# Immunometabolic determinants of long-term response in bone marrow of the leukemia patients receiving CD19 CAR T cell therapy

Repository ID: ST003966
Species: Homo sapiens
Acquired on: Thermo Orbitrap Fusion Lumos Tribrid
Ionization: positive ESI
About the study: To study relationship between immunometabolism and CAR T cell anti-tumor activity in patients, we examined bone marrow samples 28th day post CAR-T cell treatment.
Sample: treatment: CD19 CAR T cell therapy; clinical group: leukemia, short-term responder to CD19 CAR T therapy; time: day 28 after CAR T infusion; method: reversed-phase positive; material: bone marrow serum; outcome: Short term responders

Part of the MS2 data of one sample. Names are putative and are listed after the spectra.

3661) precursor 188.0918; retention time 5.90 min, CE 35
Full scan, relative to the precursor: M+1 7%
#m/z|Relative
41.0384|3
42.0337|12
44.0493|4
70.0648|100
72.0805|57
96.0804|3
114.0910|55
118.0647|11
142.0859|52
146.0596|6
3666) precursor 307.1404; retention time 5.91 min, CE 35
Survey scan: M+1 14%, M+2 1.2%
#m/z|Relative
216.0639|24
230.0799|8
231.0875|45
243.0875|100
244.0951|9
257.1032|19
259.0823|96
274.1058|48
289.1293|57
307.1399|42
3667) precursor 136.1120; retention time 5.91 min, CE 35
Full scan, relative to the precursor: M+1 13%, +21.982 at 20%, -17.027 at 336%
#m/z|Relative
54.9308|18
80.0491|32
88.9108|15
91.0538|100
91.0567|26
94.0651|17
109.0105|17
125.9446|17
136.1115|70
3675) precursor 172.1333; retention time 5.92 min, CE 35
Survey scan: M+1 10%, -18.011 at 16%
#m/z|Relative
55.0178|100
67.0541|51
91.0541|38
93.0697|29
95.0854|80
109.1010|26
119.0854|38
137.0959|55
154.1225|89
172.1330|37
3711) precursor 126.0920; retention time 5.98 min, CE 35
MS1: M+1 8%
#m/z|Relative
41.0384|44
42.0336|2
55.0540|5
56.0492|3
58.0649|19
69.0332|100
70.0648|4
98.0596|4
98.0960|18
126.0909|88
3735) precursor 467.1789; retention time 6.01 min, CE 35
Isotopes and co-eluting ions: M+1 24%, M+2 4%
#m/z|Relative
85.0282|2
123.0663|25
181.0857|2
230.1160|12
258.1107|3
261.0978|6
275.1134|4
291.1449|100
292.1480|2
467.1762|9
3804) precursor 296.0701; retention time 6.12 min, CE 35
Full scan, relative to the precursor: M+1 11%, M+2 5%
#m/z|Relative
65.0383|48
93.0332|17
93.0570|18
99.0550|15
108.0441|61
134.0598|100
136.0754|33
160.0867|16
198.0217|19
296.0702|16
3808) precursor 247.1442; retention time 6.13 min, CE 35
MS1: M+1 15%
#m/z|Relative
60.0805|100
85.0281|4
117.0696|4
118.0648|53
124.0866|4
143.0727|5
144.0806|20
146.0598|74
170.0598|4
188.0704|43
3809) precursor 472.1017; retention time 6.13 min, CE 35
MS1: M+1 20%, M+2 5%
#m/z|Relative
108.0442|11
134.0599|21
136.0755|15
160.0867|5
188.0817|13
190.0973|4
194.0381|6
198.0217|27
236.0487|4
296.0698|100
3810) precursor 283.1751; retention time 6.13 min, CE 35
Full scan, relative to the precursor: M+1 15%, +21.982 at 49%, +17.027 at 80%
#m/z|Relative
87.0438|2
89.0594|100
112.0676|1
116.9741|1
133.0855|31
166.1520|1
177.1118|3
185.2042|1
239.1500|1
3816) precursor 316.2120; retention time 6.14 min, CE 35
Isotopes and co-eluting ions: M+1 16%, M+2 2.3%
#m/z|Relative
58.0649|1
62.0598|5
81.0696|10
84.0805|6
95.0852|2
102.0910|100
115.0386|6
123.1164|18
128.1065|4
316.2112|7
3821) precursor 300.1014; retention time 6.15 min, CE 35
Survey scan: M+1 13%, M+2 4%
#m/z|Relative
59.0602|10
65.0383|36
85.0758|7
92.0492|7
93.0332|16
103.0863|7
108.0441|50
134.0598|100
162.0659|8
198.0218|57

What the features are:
3661 (188.0918): Ion C8H14NO4+, likely [M+H]+ of C8H13NO4; structure open. Likely class: Carboxylic acids and derivatives. Confidence 0.94.
Fragment ions: 42.0337 = C2H4N+ loss of C6H10O4; 70.0648 = C4H8N+ loss of C4H6O4; 72.0805 = C4H10N+ loss of C4H4O4; 114.0910 = C6H12NO+ loss of C2H2O3; 142.0859 = C7H12NO2+ loss of CH2O2
Possible structures for C8H13NO4 [M+H]+ (probability): CCC(C(=O)O)N1CCC(O)C1=O (in silico) 0.07; 2-[(2R,5R)-2,5-dimethyl-3-oxomorpholin-4-yl]acetic acid, CC1OCC(C)N(CC(=O)O)C1=O 0.03; not listed 0.90
3666 (307.1404): Ion C14H19N4O4+, likely [M+H]+ of C14H18N4O4; structure open. Likely class: Phenol ethers. Confidence 0.99.
Fragment ions: 216.0639 = C12H10NO3+ loss of C2H9N3O; 230.0799 = C13H12NO3+ loss of CH7N3O; 231.0875 = C11H11N4O2+ loss of C3H8O2; 243.0875 = C12H11N4O2+ loss of C2H8O2; 257.1032 = C13H13N4O2+ loss of CH6O2; 259.0823 = C12H11N4O3+ loss of C2H8O; 274.1058 = C13H14N4O3+•; 289.1293 = C14H17N4O3+ loss of H2O; 307.1399 = C14H19N4O4+ precursor
Possible structures for C14H18N4O4 [M+H]+ (probability): Trimethoprim impurity c, COc1cc(C(O)c2cnc(N)nc2N)cc(OC)c1OC 0.18; COc1cc(OC)c(C(O)c2cnc(N)nc2N)cc1OC (in silico) 0.11; not listed 0.71
3667 (136.1120): Composition C9H14N+; not identified further.
Fragment ions: 80.0491 = C5H6N+ loss of C4H8; 91.0538 = C7H7+ loss of C2H7N; 94.0651 = C6H8N+ loss of C3H6; 136.1115 = C9H14N+ precursor
3675 (172.1333): gabapentin, C9H17NO2, [M+H]+, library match (level 2). SMILES NCC1(CC(=O)O)CCCCC1.
Fragment ions: 55.0178 = C3H3O+ loss of C6H15NO; 67.0541 = C5H7+ loss of C4H11NO2; 91.0541 = C7H7+ loss of C2H11NO2; 93.0697 = C7H9+ loss of C2H9NO2; 95.0854 = C7H11+ loss of C2H7NO2; 109.1010 = C8H13+ loss of CH5NO2; 119.0854 = C9H11+ loss of 2 H2O + NH3; 137.0959 = C9H13O+ loss of H2O + NH3; 154.1225 = C9H16NO+ loss of H2O; 172.1330 = C9H18NO2+ precursor
3711 (126.0920): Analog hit: N-Vinyl-2-pyrrolidone | C=CN1CCCC1=O | [M+H]+ | delta +14.0157 | +CH2. 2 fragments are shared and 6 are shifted. Likely C7H11NO, observed as [M+H]+. Suggests one more CH2 (methylated form or homolog).
Fragment ions: 41.0384 = C3H5+ loss of C4H7NO; 42.0336 = C2H4N+ loss of C5H8O; 55.0540 = C4H7+ loss of C3H5NO; 56.0492 = C3H6N+ loss of C4H6O; 58.0649 = C3H8N+ loss of C4H4O; 69.0332 = C4H5O+ loss of C3H7N; 70.0648 = C4H8N+ loss of C3H4O; 98.0960 = C6H12N+ loss of CO; 126.0909 = C7H12NO+ precursor
3735 (467.1789): Ion C20H27N4O9+, likely [M+H]+ of C20H26N4O9; structure open. Likely class: Organooxygen compounds. Confidence 0.94.
Fragment ions: 123.0663 = C5H7N4+; 230.1160 = C14H16NO2+; 261.0978 = C12H13N4O3+; 291.1449 = C14H19N4O3+ loss of C6H8O6; 467.1762 = C20H27N4O9+ precursor
3804 (296.0701): C12H13N3O4S, seen as [M+H]+. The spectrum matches Acetyl-sulfamethoxazole, CC(=O)Nc1ccc(S(=O)(=O)Nc2cc(C)on2)cc1 (MSI level 2). Possibly an in-source product of 3809.
Fragment ions: 65.0383 = C5H5+; 93.0332 = C6H5O+; 93.0570 = C6H7N+•; 99.0550 = C4H7N2O+ loss of C8H7NO3S; 108.0441 = C6H6NO+ loss of C6H8N2O3S; 134.0598 = C8H8NO+ loss of C4H6N2O3S; 136.0754 = C8H10NO+ loss of C4H4N2O3S; 160.0867 = C9H10N3+ loss of C3H4O4S; 198.0217 = C8H8NO3S+ loss of C4H6N2O; 296.0702 = C12H14N3O4S+ precursor
3808 (247.1442): [M+H]+ of Hypaphorine (C14H18N2O2); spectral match. C[N+](C)(C)C(Cc1c[nH]c2ccccc12)C(=O)[O-].
Fragment ions: 60.0805 = C3H10N+ protonated trimethylamine; 117.0696 = C9H9+ loss of C5H10N2O2; 118.0648 = C8H8N+ loss of C6H11NO2; 144.0806 = C10H10N+ loss of C4H9NO2; 146.0598 = C9H8NO+ loss of C5H11NO; 170.0598 = C11H8NO+ loss of C3H11NO; 188.0704 = C11H10NO2+ loss of C3H9N
3809 (472.1017): Ion C18H22N3O10S+, likely [M+H]+ of C18H21N3O10S; structure open.
Fragment ions: 108.0442 = C6H6NO+; 134.0599 = C8H8NO+; 136.0755 = C8H10NO+; 160.0867 = C9H10N3+; 188.0817 = C10H10N3O+; 190.0973 = C10H12N3O+; 194.0381 = C8H8N3OS+; 198.0217 = C8H8NO3S+; 296.0698 = C12H14N3O4S+ loss of C6H8O6
Possible structures for C18H21N3O10S [M+H]+ (probability): CC(=O)Nc1ccc(S(=O)(=O)N(c2cc(C)on2)C2OC(C(=O)O)C(O)C(O)C2O)cc1 (in silico) 0.18; CC(=O)Nc1ccc(S(=O)(=O)Nc2cc(CC3OC(C(=O)O)C(O)C(O)C3O)on2)cc1 (in silico) 0.03; not listed 0.79
3810 (283.1751): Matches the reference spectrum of Hexaethylene glycol. Formula C12H26O7, ion [M+H]+, structure OCCOCCOCCOCCOCCOCCO.
Fragment ions: 87.0438 = C4H7O2+ loss of C8H20O5; 89.0594 = C4H9O2+ loss of C8H18O5; 133.0855 = C6H13O3+ loss of C6H14O4; 177.1118 = C8H17O4+ loss of C4H10O3
3816 (316.2120): Ion C16H30NO5+, likely [M+H]+ of C16H29NO5; structure open.
Fragment ions: 62.0598 = C2H8NO+; 81.0696 = C6H9+; 84.0805 = C5H10N+; 102.0910 = C5H12NO+; 115.0386 = C5H7O3+; 123.1164 = C9H15+ loss of C7H15NO5; 316.2112 = C16H30NO5+ precursor
Possible structures for C16H29NO5 [M+H]+ (probability): COC(=O)CCC(=O)OCCN1C(C)(C)CC(O)CC1(C)C 0.06; CC1(C)CC(OC(=O)CCCC(=O)O)CC(C)(C)N1CCO (in silico) 0.03; COC(=O)CCC(=O)OC1CC(C)(C)N(CCO)C(C)(C)C1 (in silico) 0.03; not listed 0.88
3821 (300.1014): Ion C12H18N3O4S+, likely [M+H]+ of C12H17N3O4S; structure open. Likely class: Benzene and substituted derivatives.
Fragment ions: 59.0602 = C2H7N2+; 65.0383 = C5H5+; 85.0758 = C4H9N2+; 92.0492 = C6H6N+; 93.0332 = C6H5O+; 103.0863 = C4H11N2O+ loss of C8H7NO3S; 108.0441 = C6H6NO+ loss of C6H12N2O3S; 134.0598 = C8H8NO+ loss of C4H10N2O3S; 162.0659 = C8H8N3O+ loss of C4H10O3S; 198.0218 = C8H8NO3S+ loss of C4H10N2O
